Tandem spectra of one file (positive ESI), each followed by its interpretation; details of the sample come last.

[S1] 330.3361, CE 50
tall (>40%) at m/z 87.0440 [C4H7O2+].
medium (10-40%) at m/z 57.0698 [C4H9+]	70.0650 [C4H8N+]	71.0856 [C5H11+]	88.0755 [C4H10NO+]	106.0862 [C4H12NO2+]	270.2801.
short (<10%) at m/z 74.0603 [C3H8NO+]	85.1009 [C6H13+]	272.1448.
Result: The ion is C20H44NO2+. Confidence 0.96. RT = 0.9 min.
Candidates, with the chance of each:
2-[hexadecyl(2-hydroxyethyl)amino]ethanol, CCCCCCCCCCCCCCCCN(CCO)CCO as [M+H]+ (0.36)
eicosanoate, CCCCCCCCCCCCCCCCCCCC(=O)O as [M+NH4]+ (0.04)
not listed (0.60)

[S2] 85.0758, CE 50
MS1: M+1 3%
tall (>40%) at m/z 42.0338 [C2H4N+ (C2H5N lost)]	44.0494 [C2H6N+ (C2H3N lost)].
medium (10-40%) at m/z 85.0759 [C4H9N2+ precursor].
Result: The ion is C4H9N2+. Confidence 0.98. RT = 1.3 min

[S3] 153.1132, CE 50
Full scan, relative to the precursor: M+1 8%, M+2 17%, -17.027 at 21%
tall (>40%) at m/z 95.0603 [C5H7N2+ (C2H6N2 lost)]	112.0871 [C5H10N3+ (C2H3N lost)]	153.1141 [C7H13N4+ precursor].
medium (10-40%) at m/z 44.0016	70.0653 [C4H8N+ (C3H5N3 lost)]	110.0714 [C5H8N3+ (C2H5N lost)].
Result: The ion is C7H13N4+. Confidence 1.00. RT = 1.5 min

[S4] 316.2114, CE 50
tall (>40%) at m/z 57.0698 [C4H9+]	70.0651	88.0756	106.0862.
medium (10-40%) at m/z 71.0854 [C5H11+]	102.0913	298.3100.
short (<10%) at m/z 62.0602	73.8761	85.1010 [C6H13+]	104.1024	134.0695	272.2956.
Result: The ion is C16H30NO5+. Confidence 0.99. RT = 1.0 min

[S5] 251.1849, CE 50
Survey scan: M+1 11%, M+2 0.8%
tall (>40%) at m/z 59.0491 [C3H7O+ (C9H20O4 lost)].
short (<10%) at m/z 57.0336 [C3H5O+ (C9H22O4 lost)]	117.0909.
Result: The ion is C12H27O5+. Possibly formed in the source. Confidence 1.00. RT = 0.9 min

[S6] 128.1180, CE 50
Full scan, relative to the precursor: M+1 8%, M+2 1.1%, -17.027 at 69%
tall (>40%) at m/z 70.0651 [C4H8N+ (C2H6N2 lost)]	111.0916 [C6H11N2+ (NH3 lost)].
medium (10-40%) at m/z 42.0338 [C2H4N+ (C4H10N2 lost)]	44.0494 [C2H6N+ (C4H8N2 lost)]	59.0605 [C2H7N2+ (C4H7N lost)]	85.0762 [C4H9N2+ (C2H5N lost)]	128.1186 [C6H14N3+ precursor].
Result: Ion C6H14N3+, likely [M+H]+ of C6H13N3; structure open. Confidence 0.96. RT = 1.6 min

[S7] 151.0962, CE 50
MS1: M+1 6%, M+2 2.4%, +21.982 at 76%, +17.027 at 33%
tall (>40%) at m/z 45.0334 [C2H5O+ (C4H10O3 lost)].
medium (10-40%) at m/z 42.0339	82.0142	89.0600 [C4H9O2+ (C2H6O2 lost)].
short (<10%) at m/z 44.0352	63.9911.
Result: The ion is C6H15O4+. Another ion of the same compound would help confirm this. Confidence 0.98. RT = 1.0 min

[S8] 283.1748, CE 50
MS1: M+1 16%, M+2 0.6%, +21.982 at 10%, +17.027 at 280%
tall (>40%) at m/z 89.0596 [C4H9O2+ (C8H18O5 lost)].
medium (10-40%) at m/z 133.0858 [C6H13O3+ (C6H14O4 lost)].
short (<10%) at m/z 59.0491	87.0440	130.0868	177.1124.
Result: The ion is C12H27O7+. Likely class: Organooxygen compounds. Possibly formed in the source. Confidence 1.00. RT = 0.9 min

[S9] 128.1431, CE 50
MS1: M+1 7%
tall (>40%) at m/z 46.0652 [C2H8N+ (C6H10 lost)]	55.0542 [C4H7+ (C4H11N lost)]	128.1437 [C8H18N+ precursor].
medium (10-40%) at m/z 73.0861.
Result: The ion is C8H18N+. Confidence 0.99. RT = 1.6 min

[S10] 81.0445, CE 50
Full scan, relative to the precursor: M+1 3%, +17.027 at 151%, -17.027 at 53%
tall (>40%) at m/z 40.0181 [C2H2N+ (C2H3N lost)]	54.0338 [C3H4N+ (HCN lost)]	81.0446 [C4H5N2+ precursor].
Result: The ion is C4H5N2+. Confidence 0.99. RT = 1.6 min

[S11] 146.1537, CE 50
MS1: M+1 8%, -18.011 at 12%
tall (>40%) at m/z 44.0495 [C2H6N+ (C6H14O lost)]	86.0963 [C5H12N+ (C3H8O lost)]	146.1541 [C8H20NO+ precursor].
medium (10-40%) at m/z 45.0334 [C2H5O+ (C6H15N lost)]	57.0699 [C4H9+ (C4H11NO lost)]	128.1432 [C8H18N+ (H2O lost)].
Result: Ion C8H20NO+, likely [M+H]+ of C8H19NO; structure open. Confidence 0.99. RT = 1.6 min.
Candidates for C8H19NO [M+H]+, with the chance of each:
N,N-dibutylhydroxylamine, CCCCN(O)CCCC (0.07)
4-(butylamino)butan-2-ol, CCCCNCCC(C)O (0.06)
not listed (0.87)

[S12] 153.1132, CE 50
tall (>40%) at m/z 112.0871 [C5H10N3+ (C2H3N lost)]	153.1135 [C7H13N4+ precursor].
medium (10-40%) at m/z 75.9935	96.0675	111.0812	135.9566.
Result: The ion is C7H13N4+. Confidence 0.95. RT = 2.0 min

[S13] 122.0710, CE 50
tall (>40%) at m/z 122.0715 [C6H8N3+ precursor].
medium (10-40%) at m/z 81.0448 [C4H5N2+ (C2H3N lost)]	82.0526.
Result: The ion is C6H8N3+. Confidence 1.00. RT = 1.3 min

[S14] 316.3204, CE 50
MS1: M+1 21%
tall (>40%) at m/z 316.3207 [C19H42NO2+ precursor].
medium (10-40%) at m/z 57.0698 [C4H9+]	70.0650 [C4H8N+]	88.0756 [C4H10NO+].
short (<10%) at m/z 58.0651 [C3H8N+]	62.0599 [C2H8NO+]	71.0854 [C5H11+]	85.1012 [C6H13+]	102.0912 [C5H12NO+]	106.0861 [C4H12NO2+]	254.2848 [C17H36N+ (C2H6O2 lost)]	272.2946 [C17H38NO+ (C2H4O lost)]	298.3102 [C19H40NO+ (H2O lost)].
Result: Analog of Lauryldiethanolamine (CCCCCCCCCCCCN(CCO)CCO); mass difference +42.0470, +C3H6. Ion C19H42NO2+, neutral C19H41NO2. Reads as C3H6 more (longer chain). RT = 0.9 min

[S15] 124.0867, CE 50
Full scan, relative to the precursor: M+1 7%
tall (>40%) at m/z 42.0338 [C2H4N+ (C4H6N2 lost)]	124.0867 [C6H10N3+ precursor].
short (<10%) at m/z 42.9245	83.0605 [C4H7N2+ (C2H3N lost)].
Result: The ion is C6H10N3+. Confidence 0.96. RT = 1.4 min.
Candidates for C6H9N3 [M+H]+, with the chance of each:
3,3'-Iminobispropanenitrile, N#CCCNCCC#N (0.26)
2-amino-4,6-dimethylpyrimidine, Cc1cc(C)nc(N)n1 (0.05)
not listed (0.69)

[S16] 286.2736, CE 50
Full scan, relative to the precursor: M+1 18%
tall (>40%) at m/z 57.0698 [C4H9+]	86.0599 [C4H8NO+]	268.2634 [C17H34NO+ (H2O lost)].
medium (10-40%) at m/z 58.0650 [C3H8N+]	71.0854 [C5H11+]	100.0755 [C5H10NO+ (C12H26O lost)]	286.2737 [C17H36NO2+ precursor].
short (<10%) at m/z 56.0495	76.0756	85.1013 [C6H13+]	86.0340	104.0709	104.1073	268.2264.
Result: Ion C17H36NO2+, likely [M+H]+ of C17H35NO2; structure open. Confidence 0.88. RT = 0.9 min

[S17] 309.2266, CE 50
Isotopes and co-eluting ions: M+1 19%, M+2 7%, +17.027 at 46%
tall (>40%) at m/z 55.0548 [C4H7+]	59.0491 [C3H7O+]	94.1201	155.1059 [C9H15O2+ (C6H18O4 lost)].
Result: The ion is C15H33O6+. Confidence 0.95. RT = 1.8 min.
Candidates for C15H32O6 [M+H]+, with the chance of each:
PPG (5), CC(O)COC(C)COC(C)COC(C)COC(C)CO (0.18)
1,2,3-Tris((1-ethoxy)ethoxy)propane, CCOC(C)OCC(COC(C)OCC)OC(C)OCC (0.11)
not listed (0.71)

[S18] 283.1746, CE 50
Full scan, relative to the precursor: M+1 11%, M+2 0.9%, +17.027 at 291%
tall (>40%) at m/z 89.0596 [C4H9O2+ (*CCOCCO)].
medium (10-40%) at m/z 133.0858 [C6H13O3+ (*CCOCCOCCO)].
short (<10%) at m/z 130.0866	177.1113.
Result: C12H26O7, seen as [M+H]+; assigned to Hexaethylene glycol, OCCOCCOCCOCCOCCOCCO. Confidence 0.94. RT = 1.4 min.
Candidates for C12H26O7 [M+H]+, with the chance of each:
Hexaethylene glycol, OCCOCCOCCOCCOCCOCCO (0.94)
not listed (0.06)

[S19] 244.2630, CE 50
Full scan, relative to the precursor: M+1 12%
tall (>40%) at m/z 244.2627 [C15H34NO+ precursor].
medium (10-40%) at m/z 57.0699 [C4H9+ (C11H25NO lost)].
short (<10%) at m/z 71.0852 [C5H11+ (C10H23NO lost)]	95.0221.
Result: The ion is C15H34NO+. Confidence 1.00. RT = 1.4 min

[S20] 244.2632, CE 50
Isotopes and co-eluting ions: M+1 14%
tall (>40%) at m/z 244.2633 [C15H34NO+ precursor].
medium (10-40%) at m/z 57.0698 [C4H9+ (C11H25NO lost)]	62.0600 [C2H8NO+ (C13H26 lost)]	71.0855 [C5H11+ (C10H23NO lost)].
short (<10%) at m/z 55.0542	58.0651 [C3H8N+ (C12H26O lost)]	69.0698	85.1009 [C6H13+ (C9H21NO lost)]	226.2526 [C15H32N+ (H2O lost)].
Result: The ion is C15H34NO+. Confidence 1.00. RT = 0.9 min

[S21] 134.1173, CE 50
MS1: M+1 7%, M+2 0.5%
tall (>40%) at m/z 86.0963 [C5H12N+ (CH4O2 lost)]	134.1174 [C6H16NO2+ precursor].
short (<10%) at m/z 44.0496	45.0334	58.0651	72.0807	116.1069 [C6H14NO+ (H2O lost)].
Result: The ion is C6H16NO2+. Likely class: Organonitrogen compounds. Confidence 1.00. RT = 2.7 min

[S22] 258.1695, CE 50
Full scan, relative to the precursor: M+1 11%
tall (>40%) at m/z 58.0651 [C3H8N+].
medium (10-40%) at m/z 81.0699 [C6H9+ (C7H15NO4 lost)]	123.1170 [C9H15+ (C4H9NO4 lost)]	258.1699 [C13H24NO4+ precursor].
short (<10%) at m/z 57.9404	84.0810 [C5H10N+ (C8H14O4 lost)]	225.1373.
Result: Ion C13H24NO4+, likely [M+H]+ of C13H23NO4; structure open. Confidence 0.99. RT = 2.0 min.
Candidates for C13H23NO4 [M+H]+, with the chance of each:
4-oxo-4-(2,2,6,6-tetramethylpiperidin-4-yl)oxybutanoic acid, CC1(C)CC(OC(=O)CCC(=O)O)CC(C)(C)N1 (0.39)
COC(=O)CC(=O)OC1CC(C)(C)NC(C)(C)C1 (0.07)
not listed (0.54)

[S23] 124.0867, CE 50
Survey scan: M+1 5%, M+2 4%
tall (>40%) at m/z 42.0337 [C2H4N+ (C4H6N2 lost)]	124.0867 [C6H10N3+ precursor].
short (<10%) at m/z 66.0986	80.9219	83.0603 [C4H7N2+ (C2H3N lost)].
Result: Ion C6H10N3+, likely [M+H]+ of C6H9N3; structure open. Confidence 0.93. RT = 2.3 min.
Candidates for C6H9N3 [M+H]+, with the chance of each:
3,3'-Iminobispropanenitrile, N#CCCNCCC#N (0.32)
not listed (0.68)

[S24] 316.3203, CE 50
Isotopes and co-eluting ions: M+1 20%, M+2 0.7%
tall (>40%) at m/z 316.3209 [C19H42NO2+ precursor].
medium (10-40%) at m/z 70.0650	88.0755.
short (<10%) at m/z 57.0698 [C4H9+]	59.0549	61.9369	71.0854 [C5H11+]	102.0912	106.0864	298.3098 [C19H40NO+ (H2O lost)].
Result: The ion is C19H42NO2+. Confidence 1.00. RT = 1.4 min

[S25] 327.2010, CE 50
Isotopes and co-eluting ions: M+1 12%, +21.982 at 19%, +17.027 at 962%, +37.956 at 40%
tall (>40%) at m/z 89.0596 [C4H9O2+ (*CCOCCO)].
medium (10-40%) at m/z 133.0860 [C6H13O3+ (*CCOCCOCCO)].
short (<10%) at m/z 116.0518	130.0856	240.0149	242.2118.
Result: C14H30O8, seen as [M+H]+; assigned to heptaethylene glycol, OCCOCCOCCOCCOCCOCCOCCO. Likely class: Organooxygen compounds. Confidence 0.94. RT = 1.0 min.
Candidates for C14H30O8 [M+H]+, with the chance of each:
heptaethylene glycol, OCCOCCOCCOCCOCCOCCOCCO (0.94)
not listed (0.06)

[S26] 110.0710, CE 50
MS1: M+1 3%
tall (>40%) at m/z 110.0710 [C5H8N3+ precursor].
short (<10%) at m/z 42.0337 [C2H4N+ (C3H4N2 lost)]	64.0568	69.0449 [C3H5N2+ (C2H3N lost)]	100.0720.
Result: The ion is C5H8N3+. Confidence 1.00. RT = 2.1 min

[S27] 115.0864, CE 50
tall (>40%) at m/z 72.0809 [C4H10N+ (HNCO lost)]	73.0762 [C3H9N2+ (C2H2O lost)].
medium (10-40%) at m/z 88.0090	92.9473	106.9164	115.0858 [C5H11N2O+ precursor].
Result: The ion is C5H11N2O+. Confidence 0.98. RT = 1.4 min

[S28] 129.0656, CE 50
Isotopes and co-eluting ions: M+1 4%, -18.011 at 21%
tall (>40%) at m/z 41.9698	42.0338 [C2H4N+ (C3H5NO2 lost)]	59.0604 [C2H7N2+ (C3H2O2 lost)]	108.8906	120.9355.
Result: The ion is C5H9N2O2+. Confidence 0.96. RT = 2.5 min

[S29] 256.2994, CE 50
tall (>40%) at m/z 256.2986 [C17H38N+ precursor].
medium (10-40%) at m/z 57.0699 [C4H9+ (C13H29N lost)]	60.0808 [C3H10N+ (C14H28 lost)]	70.0246	85.9977	127.9920.
Result: The ion is C17H38N+. Likely class: Organonitrogen compounds. Confidence 1.00. RT = 0.9 min

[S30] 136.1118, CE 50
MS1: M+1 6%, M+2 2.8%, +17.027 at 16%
tall (>40%) at m/z 91.0542 [C7H7+ (C2H7N lost)].
medium (10-40%) at m/z 50.0009	110.9786.
Result: The ion is C9H14N+. Confidence 1.00. RT = 1.6 min

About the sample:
MS platform: Thermo Orbitrap Exploris 240
Sample: run type: blank
Project: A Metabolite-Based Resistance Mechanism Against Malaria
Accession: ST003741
